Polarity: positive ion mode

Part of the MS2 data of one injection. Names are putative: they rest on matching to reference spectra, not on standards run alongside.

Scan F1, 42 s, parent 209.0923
209.0925 7 C10H13N2O3+ (precursor)
195.1127 13
182.0982 11
181.0970 100 C9H13N2O2+
153.1004 9
125.0707 67 C6H9N2O+
122.0973 4 C8H12N+
98.0616 6
84.0447 49 C4H6NO+
70.0656 21 C4H8N+
What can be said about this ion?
Ion formula C10H13N2O3+; adduct and structure open. (p = 0.99)

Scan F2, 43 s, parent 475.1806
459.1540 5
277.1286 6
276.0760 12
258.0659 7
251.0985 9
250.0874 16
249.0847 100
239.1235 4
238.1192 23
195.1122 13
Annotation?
No annotation.

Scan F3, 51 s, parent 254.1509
254.1496 7 C12H20N3O3+ (precursor)
197.1325 5
196.1150 6
195.1132 100 C10H15N2O2+
167.1166 33
165.1054 6
153.1380 8 C9H17N2+
151.1231 6 C9H15N2+
148.1107 6
125.0713 13 C6H9N2O+
Which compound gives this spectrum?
C12H20N3O3+; most likely C12H19N3O3 as [M+H]+. No structure assigned. Class: Carboxylic acids and derivatives. (p = 0.93).
Chance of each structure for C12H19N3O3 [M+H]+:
- CC(=O)NCCCC1NC(=O)C2CCCN2C1=O (in silico), p=22%
- not listed, p=78%

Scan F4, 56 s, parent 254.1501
196.1162 9
195.1127 100 C10H15N2O2+
167.1183 24 C9H15N2O+
125.0712 14 C6H9N2O+
98.0604 8 C5H8NO+
Identity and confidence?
C12H20N3O3+; most likely C12H19N3O3 as [M+H]+. No structure assigned. Class: Carboxylic acids and derivatives. (p = 0.97).
Chance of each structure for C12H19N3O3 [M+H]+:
- CC(=O)NCCCC1NC(=O)C2CCCN2C1=O (in silico), p=22%
- not listed, p=78%

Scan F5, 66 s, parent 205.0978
188.0699 16 C11H10NO2+
146.0599 98 C9H8NO+
144.0805 42 C10H10N+
143.0733 29 C10H9N+•
142.0645 20 C10H8N+
132.0809 20 C9H10N+ (*Cc1c[nH]c2ccccc12)
130.0648 20 C9H8N+ indolylmethyl (quinolinium)
118.0658 100 C8H8N+ (*c1c[nH]c2ccccc12)
117.0562 13
115.0544 21 C9H7+
Best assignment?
C11H12N2O2, seen as [M+H]+. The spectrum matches Tryptophan, NC(Cc1c[nH]c2ccccc12)C(=O)O (MSI level 2). Class: Organoheterocyclic compounds / Indoles and derivatives.
